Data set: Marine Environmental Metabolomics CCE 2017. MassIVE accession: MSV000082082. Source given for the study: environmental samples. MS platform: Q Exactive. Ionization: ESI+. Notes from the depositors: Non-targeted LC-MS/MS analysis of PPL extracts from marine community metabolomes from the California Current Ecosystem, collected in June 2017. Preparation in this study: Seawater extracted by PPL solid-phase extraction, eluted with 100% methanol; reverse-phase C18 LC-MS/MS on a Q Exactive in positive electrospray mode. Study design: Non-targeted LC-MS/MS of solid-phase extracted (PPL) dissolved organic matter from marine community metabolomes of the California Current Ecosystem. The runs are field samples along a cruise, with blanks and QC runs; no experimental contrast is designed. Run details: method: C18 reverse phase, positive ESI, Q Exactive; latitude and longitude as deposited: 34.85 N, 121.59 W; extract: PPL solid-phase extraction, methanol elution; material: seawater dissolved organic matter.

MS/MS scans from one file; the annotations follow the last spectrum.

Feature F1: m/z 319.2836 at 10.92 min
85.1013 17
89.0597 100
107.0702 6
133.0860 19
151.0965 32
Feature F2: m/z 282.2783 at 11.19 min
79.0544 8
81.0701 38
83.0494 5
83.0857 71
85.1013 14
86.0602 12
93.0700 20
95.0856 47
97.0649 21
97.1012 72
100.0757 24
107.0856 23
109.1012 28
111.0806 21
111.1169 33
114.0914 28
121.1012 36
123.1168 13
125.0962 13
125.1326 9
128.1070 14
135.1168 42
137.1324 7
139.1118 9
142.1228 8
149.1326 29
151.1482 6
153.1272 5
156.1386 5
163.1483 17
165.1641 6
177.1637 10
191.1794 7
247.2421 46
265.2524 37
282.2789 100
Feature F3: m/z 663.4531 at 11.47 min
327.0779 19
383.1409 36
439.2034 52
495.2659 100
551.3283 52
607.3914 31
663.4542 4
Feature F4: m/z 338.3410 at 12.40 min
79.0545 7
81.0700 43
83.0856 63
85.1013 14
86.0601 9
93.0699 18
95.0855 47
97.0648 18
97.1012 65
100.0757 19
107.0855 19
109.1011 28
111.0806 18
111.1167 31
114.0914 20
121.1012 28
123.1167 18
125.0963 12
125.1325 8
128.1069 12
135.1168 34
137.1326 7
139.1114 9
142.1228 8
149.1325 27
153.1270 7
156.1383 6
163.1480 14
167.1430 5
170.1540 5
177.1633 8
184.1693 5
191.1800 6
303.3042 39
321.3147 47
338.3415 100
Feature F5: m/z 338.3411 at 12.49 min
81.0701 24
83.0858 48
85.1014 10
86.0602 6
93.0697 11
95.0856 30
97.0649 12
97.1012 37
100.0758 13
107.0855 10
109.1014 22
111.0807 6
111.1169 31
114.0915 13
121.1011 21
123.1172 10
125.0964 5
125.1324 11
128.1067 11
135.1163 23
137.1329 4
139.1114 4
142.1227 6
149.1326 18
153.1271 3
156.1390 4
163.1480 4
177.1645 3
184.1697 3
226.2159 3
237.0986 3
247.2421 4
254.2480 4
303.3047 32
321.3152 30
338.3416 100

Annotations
F1 (319.2836): Level 2: Triethylene Glycol Monododecyl Ether | C18H38O4 | [M+H]+ | CCCCCCCCCCCCOCCOCCOCCO Branching and double-bond position are not determined by this spectrum.
Fragment ions: 85.1013 C6H13+; 107.0702 C4H11O3+; 151.0965 C6H15O4+
F2 (282.2783): [M+H]+ of FA 18:1 amide, C18H35NO; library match, given at the level the spectrum supports. The chain is known only by its carbons and double bonds. Class: fatty acid amide.
Fragment ions: 81.0701 C6H9+; 83.0494 C5H7O+; 83.0857 C6H11+; 85.1013 C6H13+; 86.0602 C4H8NO+; 93.0700 C7H9+; 95.0856 C7H11+; 97.0649 C6H9O+; 97.1012 C7H13+; 100.0757 C5H10NO+; 107.0856 C8H11+; 109.1012 C8H13+; 111.0806 C7H11O+; 111.1169 C8H15+; 114.0914 C6H12NO+; 121.1012 C9H13+; 123.1168 C9H15+; 125.0962 C8H13O+; 125.1326 C9H17+; 128.1070 C7H14NO+; 135.1168 C10H15+; 137.1324 C10H17+; 139.1118 C9H15O+; 142.1228 C8H16NO+; 149.1326 C11H17+; 151.1482 C11H19+; 153.1272 C10H17O+; 156.1386 C9H18NO+; 165.1641 C12H21+; 247.2421 C18H31+ loss of H2O + NH3; 265.2524 C18H33O+ loss of NH3; 282.2789 C18H36NO+ (precursor)
F3 (663.4531): Level 2: Tris(2,4-di-tert-butylphenyl)phosphate | C42H63O4P | [M+H]+ | CC(C)(C)c1ccc(OP(=O)(Oc2ccc(C(C)(C)C)cc2C(C)(C)C)Oc2ccc(C(C)(C)C)cc2C(C)(C)C)c(C(C)(C)C)c1. (Organic phosphoric acids and derivatives).
Fragment ions: 383.1409 C22H24O4P+; 439.2034 C26H32O4P+; 495.2659 C30H40O4P+; 551.3283 C34H48O4P+; 607.3914 C38H56O4P+ loss of C4H8; 663.4542 C42H64O4P+ (precursor)
F4 (338.3410): Lipid FA 22:1 amide (C22H43NO, [M+H]+), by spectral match. Belongs to fatty acid amide.
Fragment ions: 81.0700 C6H9+; 83.0856 C6H11+; 85.1013 C6H13+; 86.0601 C4H8NO+; 93.0699 C7H9+; 95.0855 C7H11+; 97.0648 C6H9O+; 97.1012 C7H13+; 100.0757 C5H10NO+; 107.0855 C8H11+; 109.1011 C8H13+; 111.0806 C7H11O+; 111.1167 C8H15+; 114.0914 C6H12NO+; 121.1012 C9H13+; 123.1167 C9H15+; 125.0963 C8H13O+; 125.1325 C9H17+; 128.1069 C7H14NO+; 135.1168 C10H15+; 137.1326 C10H17+; 139.1114 C9H15O+; 142.1228 C8H16NO+; 149.1325 C11H17+; 153.1270 C10H17O+; 156.1383 C9H18NO+; 163.1480 C12H19+; 167.1430 C11H19O+; 170.1540 C10H20NO+; 177.1633 C13H21+; 184.1693 C11H22NO+; 303.3042 C22H39+ loss of H2O + NH3; 321.3147 C22H41O+ loss of NH3; 338.3415 C22H44NO+ (precursor)
F5 (338.3411): C22H43NO, [M+H]+, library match (level 2). SMILES NCCCCCCCCCCCCCCCC(=O)C1CCCCC1 The spectrum does not separate it from FA 22:1 amide.
Fragment ions: 81.0701 C6H9+; 83.0858 C6H11+; 85.1014 C6H13+; 93.0697 C7H9+; 95.0856 C7H11+; 97.0649 C6H9O+; 97.1012 C7H13+; 100.0758 C5H10NO+; 107.0855 C8H11+; 109.1014 C8H13+; 111.0807 C7H11O+; 111.1169 C8H15+; 114.0915 C6H12NO+; 121.1011 C9H13+; 123.1172 C9H15+; 125.0964 C8H13O+; 125.1324 C9H17+; 128.1067 C7H14NO+; 135.1163 C10H15+; 142.1227 C8H16NO+; 149.1326 C11H17+; 163.1480 C12H19+; 303.3047 C22H39+ loss of H2O + NH3; 321.3152 C22H41O+ loss of NH3; 338.3416 C22H44NO+ (precursor)
